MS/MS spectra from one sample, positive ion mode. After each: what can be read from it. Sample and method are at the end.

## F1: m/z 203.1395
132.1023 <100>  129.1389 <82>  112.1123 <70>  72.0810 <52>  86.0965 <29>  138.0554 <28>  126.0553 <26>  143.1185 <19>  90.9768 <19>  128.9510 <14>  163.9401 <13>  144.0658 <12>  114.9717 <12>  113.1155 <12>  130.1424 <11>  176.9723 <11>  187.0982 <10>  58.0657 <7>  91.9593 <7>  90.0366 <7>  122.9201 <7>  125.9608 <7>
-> C9H19N2O3+; most likely C9H18N2O3 as [M+H]+. No structure assigned. Confidence 0.90. Eluted at 0.7 min.
Chance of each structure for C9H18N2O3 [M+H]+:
- Ala-Leu, CC(C)CC(NC(=O)C(C)N)C(=O)O, p=17%
- Ala-Ile, CCC(C)C(NC(=O)C(C)N)C(=O)O, p=17%
- not listed, p=66%

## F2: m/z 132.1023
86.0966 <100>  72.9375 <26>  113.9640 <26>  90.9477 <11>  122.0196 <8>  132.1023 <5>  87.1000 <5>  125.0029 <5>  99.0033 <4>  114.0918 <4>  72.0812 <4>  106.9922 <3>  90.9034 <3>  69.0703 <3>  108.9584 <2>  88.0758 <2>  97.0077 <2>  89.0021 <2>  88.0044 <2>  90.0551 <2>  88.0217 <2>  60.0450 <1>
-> C6H14NO2+; most likely C6H13NO2 as [M+H]+. No structure assigned. Confidence 0.99. Eluted at 1.5 min.
Chance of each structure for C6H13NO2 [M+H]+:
- Leucine, CC(C)CC(N)C(=O)O, p=29%
- Isoleucine, CCC(C)C(N)C(=O)O, p=12%
- Norleucine, CCCCC(N)C(=O)O, p=5%
- not listed, p=54%

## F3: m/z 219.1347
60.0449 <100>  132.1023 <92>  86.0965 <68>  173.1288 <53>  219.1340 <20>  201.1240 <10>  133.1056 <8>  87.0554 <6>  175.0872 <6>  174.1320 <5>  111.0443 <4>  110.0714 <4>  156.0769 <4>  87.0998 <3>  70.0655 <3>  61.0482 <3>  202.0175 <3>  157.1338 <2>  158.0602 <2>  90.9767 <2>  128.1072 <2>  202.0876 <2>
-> Peaks explained: 132.1023 C6H14NO2+, 86.0965 C5H12N+, 60.0449 C2H6NO+. Putatively Serylleucine (C9H18N2O4, [M+H]+): O=C(O)C(CC(C)C)NC(=O)C(N)CO Regioisomers cannot be ruled out by MS2. Eluted at 0.5 min.

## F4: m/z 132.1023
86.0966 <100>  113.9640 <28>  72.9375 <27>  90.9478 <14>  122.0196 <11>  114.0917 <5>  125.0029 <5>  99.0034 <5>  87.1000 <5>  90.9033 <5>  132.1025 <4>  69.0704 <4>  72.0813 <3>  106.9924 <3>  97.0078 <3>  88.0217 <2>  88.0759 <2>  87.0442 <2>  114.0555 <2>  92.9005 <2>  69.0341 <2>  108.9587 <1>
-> C6H14NO2+; most likely C6H13NO2 as [M+H]+. No structure assigned. Confidence 0.99. Eluted at 1.8 min.
Chance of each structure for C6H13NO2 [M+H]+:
- Leucine, CC(C)CC(N)C(=O)O, p=29%
- Isoleucine, CCC(C)C(N)C(=O)O, p=12%
- Norleucine, CCCCC(N)C(=O)O, p=5%
- not listed, p=54%

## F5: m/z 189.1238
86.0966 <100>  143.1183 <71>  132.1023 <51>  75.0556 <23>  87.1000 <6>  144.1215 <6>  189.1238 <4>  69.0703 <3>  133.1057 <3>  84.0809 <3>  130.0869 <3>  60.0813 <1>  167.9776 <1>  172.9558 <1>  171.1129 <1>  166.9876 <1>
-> Peaks explained: 143.1183 C7H15N2O+, 86.0966 C5H12N+. C8H17N2O3+; most likely C8H16N2O3 as [M+H]+. No structure assigned. Confidence 0.96. Eluted at 0.5 min.
Chance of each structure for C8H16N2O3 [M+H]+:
- Gly-Ile, CCC(C)C(NC(=O)CN)C(=O)O, p=15%
- Gly-Leu, CC(C)CC(NC(=O)CN)C(=O)O, p=12%
- not listed, p=73%

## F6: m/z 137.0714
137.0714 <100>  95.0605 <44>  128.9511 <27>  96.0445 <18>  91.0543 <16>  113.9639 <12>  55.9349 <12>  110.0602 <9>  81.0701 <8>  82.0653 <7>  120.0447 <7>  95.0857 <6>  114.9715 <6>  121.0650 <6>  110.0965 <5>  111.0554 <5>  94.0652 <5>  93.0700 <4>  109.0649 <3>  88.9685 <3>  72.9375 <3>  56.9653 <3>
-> Assigned ions: 110.0602 C6H8NO+, 96.0445 C5H6NO+, 95.0605 C5H7N2+, 81.0701 C6H9+. Composition C7H9N2O+; not identified further. Confidence 0.91. Eluted at 2.1 min.

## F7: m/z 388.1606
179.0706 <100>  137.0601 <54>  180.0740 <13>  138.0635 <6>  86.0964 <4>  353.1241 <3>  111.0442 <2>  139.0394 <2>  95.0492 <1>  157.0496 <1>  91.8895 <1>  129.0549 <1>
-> C17H26NO9+; most likely C17H22O9 as [M+NH4]+. No structure assigned. Class: Organooxygen compounds. Confidence 0.99. Eluted at 2.1 min.

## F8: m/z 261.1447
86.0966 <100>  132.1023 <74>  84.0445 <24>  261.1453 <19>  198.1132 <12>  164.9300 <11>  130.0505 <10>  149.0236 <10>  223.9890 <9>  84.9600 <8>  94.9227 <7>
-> [M+H]+ of gamma-Glutamylleucine (C11H20N2O5); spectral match. CC(C)CC(N=C(O)CCC(N)C(=O)O)C(=O)O No standard was run, so an isomer is possible. Eluted at 0.9 min.

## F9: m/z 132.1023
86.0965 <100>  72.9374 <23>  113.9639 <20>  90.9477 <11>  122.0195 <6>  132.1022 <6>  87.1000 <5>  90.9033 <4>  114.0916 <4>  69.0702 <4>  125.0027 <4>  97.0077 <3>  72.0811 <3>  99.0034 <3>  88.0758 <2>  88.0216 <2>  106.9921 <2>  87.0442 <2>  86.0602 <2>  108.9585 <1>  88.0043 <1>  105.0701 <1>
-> C6H14NO2+; most likely C6H13NO2 as [M+H]+. No structure assigned. Confidence 0.99. Eluted at 1.1 min.
Chance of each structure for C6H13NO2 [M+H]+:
- Leucine, CC(C)CC(N)C(=O)O, p=29%
- Isoleucine, CCC(C)C(N)C(=O)O, p=12%
- Norleucine, CCCCC(N)C(=O)O, p=5%
- not listed, p=54%

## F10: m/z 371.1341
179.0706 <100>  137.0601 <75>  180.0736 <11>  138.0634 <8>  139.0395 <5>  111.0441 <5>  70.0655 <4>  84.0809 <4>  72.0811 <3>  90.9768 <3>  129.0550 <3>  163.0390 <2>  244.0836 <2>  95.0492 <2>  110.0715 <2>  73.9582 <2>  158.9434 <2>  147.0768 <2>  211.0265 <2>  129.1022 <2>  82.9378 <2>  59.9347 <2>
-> Main product ions: 179.0706 C10H11O3+, 139.0395 C7H7O3+, 137.0601 C8H9O2+. C17H23O9+; most likely C17H22O9 as [M+H]+. No structure assigned. Class: Organooxygen compounds. Confidence 0.95. Eluted at 2.2 min.

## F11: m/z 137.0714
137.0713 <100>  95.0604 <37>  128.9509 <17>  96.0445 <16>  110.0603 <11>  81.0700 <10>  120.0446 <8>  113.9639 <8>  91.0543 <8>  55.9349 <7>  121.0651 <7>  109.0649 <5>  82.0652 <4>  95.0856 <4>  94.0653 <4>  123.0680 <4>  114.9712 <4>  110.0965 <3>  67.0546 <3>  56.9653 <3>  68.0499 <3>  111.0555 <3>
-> Fragment formulas: 120.0446 C7H6NO+, 110.0603 C6H8NO+, 96.0445 C5H6NO+, 95.0604 C5H7N2+, 82.0652 C5H8N+, 81.0700 C6H9+. Composition C7H9N2O+; not identified further. Confidence 0.91. Eluted at 2.3 min.

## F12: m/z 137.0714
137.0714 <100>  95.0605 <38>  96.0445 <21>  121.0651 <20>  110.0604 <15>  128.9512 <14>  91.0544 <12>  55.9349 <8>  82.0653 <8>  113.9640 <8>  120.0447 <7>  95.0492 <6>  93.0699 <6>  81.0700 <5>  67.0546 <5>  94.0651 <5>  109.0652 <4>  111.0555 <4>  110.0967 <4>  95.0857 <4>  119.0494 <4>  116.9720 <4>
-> Composition C7H9N2O+; not identified further. Confidence 0.91. Eluted at 1.4 min.

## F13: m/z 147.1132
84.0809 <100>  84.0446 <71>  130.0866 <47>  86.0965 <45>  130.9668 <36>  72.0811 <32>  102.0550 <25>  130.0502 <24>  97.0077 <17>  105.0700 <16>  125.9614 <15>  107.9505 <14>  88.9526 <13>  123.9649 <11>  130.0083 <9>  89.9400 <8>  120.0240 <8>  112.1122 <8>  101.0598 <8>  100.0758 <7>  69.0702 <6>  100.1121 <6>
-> Main product ions: 130.0866 C6H12NO2+, 102.0550 C4H8NO2+, 86.0965 C5H12N+, 84.0809 C5H10N+, 84.0446 C4H6NO+, 72.0811 C4H10N+. Composition C6H15N2O2+; not identified further. Confidence 1.00. Eluted at 0.7 min.

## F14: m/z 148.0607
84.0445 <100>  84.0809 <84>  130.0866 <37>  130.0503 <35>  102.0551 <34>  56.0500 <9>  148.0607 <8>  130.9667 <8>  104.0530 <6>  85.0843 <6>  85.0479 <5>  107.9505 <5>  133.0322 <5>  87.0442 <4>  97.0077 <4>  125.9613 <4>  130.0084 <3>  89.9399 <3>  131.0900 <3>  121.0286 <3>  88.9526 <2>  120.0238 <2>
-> [M+H]+ of C5H9NO4: glutamic acid, NC(CCC(=O)O)C(=O)O. Confidence 0.95. Eluted at 0.4 min.
Chance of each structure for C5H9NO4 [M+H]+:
- glutamic acid, NC(CCC(=O)O)C(=O)O, p=95%
- not listed, p=5%

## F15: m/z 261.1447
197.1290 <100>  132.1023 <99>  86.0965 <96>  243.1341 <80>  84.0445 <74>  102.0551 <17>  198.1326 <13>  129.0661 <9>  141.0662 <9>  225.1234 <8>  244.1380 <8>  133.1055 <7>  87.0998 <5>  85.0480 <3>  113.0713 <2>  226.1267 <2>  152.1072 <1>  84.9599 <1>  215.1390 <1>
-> C11H21N2O5+; most likely C11H20N2O5 as [M+H]+. No structure assigned. Confidence 0.98. Eluted at 0.7 min.
Chance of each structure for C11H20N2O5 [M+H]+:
- glutamylisoleucine, CCC(C)C(NC(=O)C(N)CCC(=O)O)C(=O)O, p=43%
- Glu-Leu, CC(C)CC(NC(=O)C(N)CCC(=O)O)C(=O)O, p=3%
- gamma-Glu-Ile, CCC(C)C(NC(=O)CCC(N)C(=O)O)C(=O)O, p=3%
- not listed, p=51%

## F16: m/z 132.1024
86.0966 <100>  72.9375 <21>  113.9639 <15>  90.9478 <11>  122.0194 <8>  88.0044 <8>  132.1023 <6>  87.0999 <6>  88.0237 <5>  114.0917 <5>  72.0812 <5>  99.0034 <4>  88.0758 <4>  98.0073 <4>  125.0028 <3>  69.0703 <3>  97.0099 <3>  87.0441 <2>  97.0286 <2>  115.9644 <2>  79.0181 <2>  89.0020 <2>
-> Fragment formulas: 114.0917 C6H12NO+, 86.0966 C5H12N+, 72.0812 C4H10N+. C6H14NO2+; most likely C6H13NO2 as [M+H]+. No structure assigned. Confidence 0.98. Eluted at 2.2 min.
Chance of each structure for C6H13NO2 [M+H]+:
- Leucine, CC(C)CC(N)C(=O)O, p=29%
- Isoleucine, CCC(C)C(N)C(=O)O, p=12%
- Norleucine, CCCCC(N)C(=O)O, p=5%
- not listed, p=54%

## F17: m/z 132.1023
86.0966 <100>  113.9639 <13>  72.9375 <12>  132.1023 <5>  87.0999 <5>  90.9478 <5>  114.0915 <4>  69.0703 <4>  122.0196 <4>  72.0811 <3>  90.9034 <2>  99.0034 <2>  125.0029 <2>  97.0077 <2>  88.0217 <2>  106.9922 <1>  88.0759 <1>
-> C6H14NO2+; most likely C6H13NO2 as [M+H]+. No structure assigned. Class: Carboxylic acids and derivatives. Confidence 0.99. Eluted at 0.7 min.
Chance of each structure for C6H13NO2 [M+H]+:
- Leucine, CC(C)CC(N)C(=O)O, p=15%
- Isoleucine, CCC(C)C(N)C(=O)O, p=12%
- Norleucine, CCCCC(N)C(=O)O, p=5%
- not listed, p=68%

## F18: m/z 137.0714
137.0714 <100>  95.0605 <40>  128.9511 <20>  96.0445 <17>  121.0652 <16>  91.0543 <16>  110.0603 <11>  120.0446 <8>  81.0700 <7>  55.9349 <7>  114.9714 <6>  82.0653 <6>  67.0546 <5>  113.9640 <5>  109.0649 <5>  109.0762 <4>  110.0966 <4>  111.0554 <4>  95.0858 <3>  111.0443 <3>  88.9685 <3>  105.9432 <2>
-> Composition C7H9N2O+; not identified further. Confidence 0.91. Eluted at 1.6 min.

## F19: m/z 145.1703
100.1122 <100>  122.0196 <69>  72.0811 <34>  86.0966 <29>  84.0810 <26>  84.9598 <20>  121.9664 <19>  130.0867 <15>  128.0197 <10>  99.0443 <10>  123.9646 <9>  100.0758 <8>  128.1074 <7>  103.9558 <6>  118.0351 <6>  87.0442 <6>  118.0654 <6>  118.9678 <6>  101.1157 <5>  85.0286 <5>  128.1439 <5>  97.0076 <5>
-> C8H21N2+; most likely C8H20N2 as [M+H]+. No structure assigned. Class: Organonitrogen compounds. Confidence 0.91. Eluted at 0.9 min.

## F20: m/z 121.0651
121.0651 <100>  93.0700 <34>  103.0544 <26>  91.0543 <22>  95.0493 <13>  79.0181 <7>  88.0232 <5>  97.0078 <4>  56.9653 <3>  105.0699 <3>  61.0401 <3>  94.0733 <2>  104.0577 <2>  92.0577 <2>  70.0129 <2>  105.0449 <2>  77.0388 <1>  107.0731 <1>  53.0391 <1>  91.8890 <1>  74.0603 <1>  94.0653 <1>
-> Fragments: 103.0544 C8H7+, 93.0700 C7H9+. Composition C8H9O+; not identified further. Confidence 1.00. Eluted at 0.5 min.

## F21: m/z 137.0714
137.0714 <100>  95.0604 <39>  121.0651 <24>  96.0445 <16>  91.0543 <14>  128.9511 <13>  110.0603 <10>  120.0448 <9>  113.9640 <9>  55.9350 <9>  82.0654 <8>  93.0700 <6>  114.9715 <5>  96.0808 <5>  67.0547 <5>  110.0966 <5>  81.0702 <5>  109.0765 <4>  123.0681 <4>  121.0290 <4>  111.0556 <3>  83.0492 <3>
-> Composition C7H9N2O+; not identified further. Confidence 0.91. Eluted at 1.0 min.

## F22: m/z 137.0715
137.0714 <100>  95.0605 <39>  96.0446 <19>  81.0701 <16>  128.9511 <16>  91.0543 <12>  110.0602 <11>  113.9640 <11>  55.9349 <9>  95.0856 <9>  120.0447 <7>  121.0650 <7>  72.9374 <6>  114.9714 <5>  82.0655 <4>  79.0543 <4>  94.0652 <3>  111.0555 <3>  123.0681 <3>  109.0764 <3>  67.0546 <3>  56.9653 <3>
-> Assigned ions: 96.0446 C5H6NO+, 95.0605 C5H7N2+. Composition C7H9N2O+; not identified further. Confidence 0.91. Eluted at 2.5 min.

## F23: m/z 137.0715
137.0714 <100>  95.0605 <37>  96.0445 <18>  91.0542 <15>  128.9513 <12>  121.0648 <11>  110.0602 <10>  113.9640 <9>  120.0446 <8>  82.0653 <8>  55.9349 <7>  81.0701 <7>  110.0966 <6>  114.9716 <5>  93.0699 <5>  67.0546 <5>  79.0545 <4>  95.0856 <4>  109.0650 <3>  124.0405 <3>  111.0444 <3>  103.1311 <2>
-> Peaks explained: 110.0602 C6H8NO+, 96.0445 C5H6NO+, 95.0605 C5H7N2+. Composition C7H9N2O+; not identified further. Confidence 0.91. Eluted at 1.9 min.

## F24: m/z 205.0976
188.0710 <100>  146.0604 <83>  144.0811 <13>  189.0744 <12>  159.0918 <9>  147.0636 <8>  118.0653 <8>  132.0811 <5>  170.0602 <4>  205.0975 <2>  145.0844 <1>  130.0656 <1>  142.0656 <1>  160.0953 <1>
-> C11H12N2O2, seen as [M+H]+. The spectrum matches Tryptophan, NC(Cc1c[nH]c2ccccc12)C(=O)O (MSI level 2). Ambiguous: O=C(O)CNCc1c[nH]c2ccccc12 fits too. Eluted at 1.0 min.

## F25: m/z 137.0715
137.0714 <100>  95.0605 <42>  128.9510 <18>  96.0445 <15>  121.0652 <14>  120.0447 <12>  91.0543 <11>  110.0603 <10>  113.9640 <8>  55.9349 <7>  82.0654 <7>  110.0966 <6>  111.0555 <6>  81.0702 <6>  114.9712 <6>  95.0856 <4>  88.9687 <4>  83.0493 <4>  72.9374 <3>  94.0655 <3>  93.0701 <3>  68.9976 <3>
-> Fragment formulas: 120.0447 C7H6NO+, 96.0445 C5H6NO+, 95.0605 C5H7N2+. Composition C7H9N2O+; not identified further. Confidence 0.91. Eluted at 1.7 min.

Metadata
Organism: Homo sapiens
Mass spectrometer: Q Exactive
Preparation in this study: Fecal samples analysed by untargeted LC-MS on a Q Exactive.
Material: feces
Clinical group: inflammatory bowel disease
Data set: IBD Stool Samples Metabolomics
Tags: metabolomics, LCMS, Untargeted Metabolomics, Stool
